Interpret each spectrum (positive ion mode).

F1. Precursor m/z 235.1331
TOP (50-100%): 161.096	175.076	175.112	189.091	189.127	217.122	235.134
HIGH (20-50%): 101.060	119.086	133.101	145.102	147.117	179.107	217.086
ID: Likely formula C14H18O3 ([M+H]+, ion C14H19O3+). (p = 0.84). RT 14.0 min.

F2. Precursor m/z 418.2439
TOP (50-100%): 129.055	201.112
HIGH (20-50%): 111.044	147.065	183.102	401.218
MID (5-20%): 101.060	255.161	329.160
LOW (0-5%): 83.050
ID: C20H32O8, [M+NH4]+: (AA-BD)2 cylic or an isomer (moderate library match). O=C1CCCCC(=O)OCCCCOC(=O)CCCCC(=O)OCCCCO1. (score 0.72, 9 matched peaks). RT 14.1 min.

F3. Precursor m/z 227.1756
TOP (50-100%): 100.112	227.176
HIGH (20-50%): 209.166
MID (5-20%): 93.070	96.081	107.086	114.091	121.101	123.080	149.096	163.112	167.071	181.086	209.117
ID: The ion is C12H23N2O2+. (p = 0.96). RT 14.0 min.

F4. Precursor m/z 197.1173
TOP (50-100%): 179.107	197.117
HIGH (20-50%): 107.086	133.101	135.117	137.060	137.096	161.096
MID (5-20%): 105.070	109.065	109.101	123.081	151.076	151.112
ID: C11H16O3, [M+H]+: Loliolide or an isomer (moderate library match). CC1(C)CC(O)CC2(C)OC(=O)C=C12. RT 14.0 min.

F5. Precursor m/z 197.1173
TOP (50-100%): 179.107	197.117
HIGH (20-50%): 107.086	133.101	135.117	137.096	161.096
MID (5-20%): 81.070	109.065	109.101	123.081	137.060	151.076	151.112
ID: Level 3: C11H16O3 | [M+H]+ | Loliolide or isomer | CC1(C)CC(O)CC2(C)OC(=O)C=C12. RT 13.9 min.

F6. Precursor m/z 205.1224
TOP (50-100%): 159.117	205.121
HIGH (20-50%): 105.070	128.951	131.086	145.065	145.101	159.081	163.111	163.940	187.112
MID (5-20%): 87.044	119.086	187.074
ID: The ion is C13H17O2+. (p = 0.99). RT 14.1 min.
Structure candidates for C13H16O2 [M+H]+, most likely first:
  8a-prop-2-enyl-3,4,7,8-tetrahydro-2H-naphthalene-1,6-dione, C=CCC12CCC(=O)C=C1CCCC2=O 0.07
  C=CC1=CCC2C(=C)C(=O)OC2CC1C 0.06
  none of these 0.87

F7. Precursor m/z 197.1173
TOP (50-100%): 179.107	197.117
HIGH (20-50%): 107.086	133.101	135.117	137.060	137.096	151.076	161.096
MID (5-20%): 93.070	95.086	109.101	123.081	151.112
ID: C11H16O3, [M+H]+: Loliolide or an isomer (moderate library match). CC1(C)CC(O)CC2(C)OC(=O)C=C12. RT 13.9 min.

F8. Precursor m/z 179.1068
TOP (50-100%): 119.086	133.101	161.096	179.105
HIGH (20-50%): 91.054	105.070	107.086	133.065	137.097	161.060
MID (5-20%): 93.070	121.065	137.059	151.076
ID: The ion is C11H15O2+. (p = 1.00). RT 14.1 min.

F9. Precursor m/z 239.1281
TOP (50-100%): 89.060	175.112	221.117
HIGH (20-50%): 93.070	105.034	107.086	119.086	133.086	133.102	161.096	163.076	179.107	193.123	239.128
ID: Likely formula C13H18O4 ([M+H]+, ion C13H19O4+). (p = 0.98). RT 14.0 min.

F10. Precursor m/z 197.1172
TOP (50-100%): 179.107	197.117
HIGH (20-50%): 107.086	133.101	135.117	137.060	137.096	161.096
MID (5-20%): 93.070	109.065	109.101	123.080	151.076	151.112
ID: [M+H]+ of C11H16O3. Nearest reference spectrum Loliolide, CC1(C)CC(O)CC2(C)OC(=O)C=C12; the fit is partial, so an isomer is as likely. RT 14.3 min.

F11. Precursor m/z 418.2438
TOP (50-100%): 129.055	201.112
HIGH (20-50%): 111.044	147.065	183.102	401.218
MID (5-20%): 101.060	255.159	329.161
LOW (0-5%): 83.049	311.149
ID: Level 3: C20H32O8 | [M+NH4]+ | (AA-BD)2 cylic or isomer | O=C1CCCCC(=O)OCCCCOC(=O)CCCCC(=O)OCCCCO1. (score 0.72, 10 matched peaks). RT 13.9 min.

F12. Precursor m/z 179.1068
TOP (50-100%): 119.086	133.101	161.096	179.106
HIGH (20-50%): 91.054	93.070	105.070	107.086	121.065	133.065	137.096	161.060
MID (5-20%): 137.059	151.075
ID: The ion is C11H15O2+. (p = 1.00). RT 14.2 min.

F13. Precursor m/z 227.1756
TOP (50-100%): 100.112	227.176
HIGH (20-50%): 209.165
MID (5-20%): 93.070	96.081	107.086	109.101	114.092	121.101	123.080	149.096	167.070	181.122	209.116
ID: The ion is C12H23N2O2+. (p = 0.96). RT 13.9 min.

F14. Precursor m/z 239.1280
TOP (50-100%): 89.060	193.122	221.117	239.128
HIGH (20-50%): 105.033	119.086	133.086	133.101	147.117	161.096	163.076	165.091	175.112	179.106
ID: Likely formula C13H18O4 ([M+H]+, ion C13H19O4+). (p = 0.98). RT 14.3 min.

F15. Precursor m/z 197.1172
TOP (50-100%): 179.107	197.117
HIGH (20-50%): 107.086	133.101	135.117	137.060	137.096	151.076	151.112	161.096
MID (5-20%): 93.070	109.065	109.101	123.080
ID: [M+H]+ of C11H16O3. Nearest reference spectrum Loliolide, CC1(C)CC(O)CC2(C)OC(=O)C=C12; the fit is partial, so an isomer is as likely. RT 14.1 min.

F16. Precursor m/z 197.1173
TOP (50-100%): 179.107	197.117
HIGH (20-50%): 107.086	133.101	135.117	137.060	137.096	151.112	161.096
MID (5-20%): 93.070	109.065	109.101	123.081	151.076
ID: [M+H]+ of C11H16O3. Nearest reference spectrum Loliolide, CC1(C)CC(O)CC2(C)OC(=O)C=C12; the fit is partial, so an isomer is as likely. RT 14.4 min.

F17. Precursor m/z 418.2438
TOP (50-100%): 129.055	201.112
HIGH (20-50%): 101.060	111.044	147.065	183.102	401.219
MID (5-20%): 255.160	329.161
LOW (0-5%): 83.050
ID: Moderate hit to (AA-BD)2 cylic, C1(=O)CCCCC(=O)OCCCCOC(=O)CCCCC(=O)OCCCCO1; C20H32O8 as [M+NH4]+. The formula is firmer than the structure. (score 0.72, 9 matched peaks). RT 14.4 min.

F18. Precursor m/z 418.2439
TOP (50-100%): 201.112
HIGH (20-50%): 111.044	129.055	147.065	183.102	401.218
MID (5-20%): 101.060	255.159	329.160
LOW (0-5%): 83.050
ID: Tentative: (AA-BD)2 cylic (C20H32O8, [M+NH4]+), O1CCCCOC(=O)CCCCC(=O)OCCCCOC(=O)CCCCC1=O, or a close isomer. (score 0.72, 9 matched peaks). RT 14.0 min.

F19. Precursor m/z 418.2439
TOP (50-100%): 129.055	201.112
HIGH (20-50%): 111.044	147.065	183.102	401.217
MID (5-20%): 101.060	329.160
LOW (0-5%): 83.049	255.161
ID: Tentative: (AA-BD)2 cylic (C20H32O8, [M+NH4]+), O=C1CCCCC(=O)OCCCCOC(=O)CCCCC(=O)OCCCCO1, or a close isomer. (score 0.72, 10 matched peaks). RT 14.2 min.

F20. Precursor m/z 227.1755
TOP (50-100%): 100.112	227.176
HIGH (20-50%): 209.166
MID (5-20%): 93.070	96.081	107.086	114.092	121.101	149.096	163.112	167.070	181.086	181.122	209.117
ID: The ion is C12H23N2O2+. (p = 0.96). RT 14.0 min.

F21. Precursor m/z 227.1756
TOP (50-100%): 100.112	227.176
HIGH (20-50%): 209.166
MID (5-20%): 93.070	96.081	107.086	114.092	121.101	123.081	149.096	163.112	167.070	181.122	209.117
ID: The ion is C12H23N2O2+. (p = 0.94). RT 14.2 min.

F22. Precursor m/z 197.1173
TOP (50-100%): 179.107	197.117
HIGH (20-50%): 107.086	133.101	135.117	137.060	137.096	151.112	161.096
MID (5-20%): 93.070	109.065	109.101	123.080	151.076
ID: Tentative: Loliolide (C11H16O3, [M+H]+), CC1(C)CC(O)CC2(C)OC(=O)C=C12, or a close isomer. RT 14.2 min.

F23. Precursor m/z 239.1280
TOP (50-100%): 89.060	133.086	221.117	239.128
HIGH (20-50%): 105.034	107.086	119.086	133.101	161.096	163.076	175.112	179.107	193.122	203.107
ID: Likely formula C13H18O4 ([M+H]+, ion C13H19O4+). (p = 0.99). RT 14.4 min.

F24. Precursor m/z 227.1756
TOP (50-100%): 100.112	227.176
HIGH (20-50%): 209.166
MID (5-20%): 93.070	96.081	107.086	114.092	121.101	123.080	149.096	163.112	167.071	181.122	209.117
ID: The ion is C12H23N2O2+. (p = 0.97). RT 14.4 min.

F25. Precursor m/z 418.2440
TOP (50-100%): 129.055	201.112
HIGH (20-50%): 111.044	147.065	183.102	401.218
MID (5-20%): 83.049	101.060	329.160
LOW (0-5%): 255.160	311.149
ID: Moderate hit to (AA-BD)2 cylic, O=C1CCCCC(=O)OCCCCOC(=O)CCCCC(=O)OCCCCO1; C20H32O8 as [M+NH4]+. The formula is firmer than the structure. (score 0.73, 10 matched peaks). RT 14.3 min.

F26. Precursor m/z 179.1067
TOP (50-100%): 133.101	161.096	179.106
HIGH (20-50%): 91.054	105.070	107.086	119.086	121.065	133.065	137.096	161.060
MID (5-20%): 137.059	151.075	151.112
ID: The ion is C11H15O2+. (p = 1.00). RT 14.4 min.

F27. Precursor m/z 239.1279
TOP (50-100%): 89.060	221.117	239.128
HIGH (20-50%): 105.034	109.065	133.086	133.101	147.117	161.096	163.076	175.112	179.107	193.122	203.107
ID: Likely formula C13H18O4 ([M+H]+, ion C13H19O4+). (p = 0.99). RT 13.8 min.

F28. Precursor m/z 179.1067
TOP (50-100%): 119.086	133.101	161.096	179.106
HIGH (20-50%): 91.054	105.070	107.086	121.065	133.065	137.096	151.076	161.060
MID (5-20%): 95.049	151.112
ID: The ion is C11H15O2+. (p = 1.00). RT 13.9 min.

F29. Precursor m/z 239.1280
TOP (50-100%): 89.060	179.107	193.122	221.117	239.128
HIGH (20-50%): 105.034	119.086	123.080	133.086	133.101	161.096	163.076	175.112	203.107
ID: Likely formula C13H18O4 ([M+H]+, ion C13H19O4+). (p = 0.99). RT 14.1 min.

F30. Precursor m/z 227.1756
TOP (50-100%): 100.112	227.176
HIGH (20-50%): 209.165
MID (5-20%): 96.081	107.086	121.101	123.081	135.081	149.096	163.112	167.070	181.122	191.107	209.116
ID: The ion is C12H23N2O2+. (p = 0.95). RT 14.3 min.

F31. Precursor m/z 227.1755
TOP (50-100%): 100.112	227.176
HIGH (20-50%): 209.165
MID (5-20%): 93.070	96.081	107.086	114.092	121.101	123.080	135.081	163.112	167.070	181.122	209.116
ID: Tentative composition C12H23N2O2+. (p = 0.81). RT 14.1 min.

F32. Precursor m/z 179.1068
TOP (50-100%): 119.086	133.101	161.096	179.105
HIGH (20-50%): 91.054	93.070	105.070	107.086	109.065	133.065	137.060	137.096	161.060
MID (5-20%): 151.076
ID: The ion is C11H15O2+. (p = 1.00). RT 14.0 min.

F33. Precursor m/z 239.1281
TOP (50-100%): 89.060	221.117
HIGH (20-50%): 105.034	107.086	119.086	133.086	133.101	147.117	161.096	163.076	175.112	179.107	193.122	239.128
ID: Likely formula C13H18O4 ([M+H]+, ion C13H19O4+). (p = 0.99). RT 14.2 min.

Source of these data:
Source given for the study: environmental samples
MS platform: Q Exactive
Preparation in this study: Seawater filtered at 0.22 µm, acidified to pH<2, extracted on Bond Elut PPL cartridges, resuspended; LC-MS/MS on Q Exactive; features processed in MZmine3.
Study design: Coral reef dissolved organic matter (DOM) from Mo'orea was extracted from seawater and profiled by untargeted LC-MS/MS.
Material: seawater DOM (PPL extract)
Method: Q Exactive LC-MS/MS, PPL extract
Setting: coral reef, Mo'orea
Data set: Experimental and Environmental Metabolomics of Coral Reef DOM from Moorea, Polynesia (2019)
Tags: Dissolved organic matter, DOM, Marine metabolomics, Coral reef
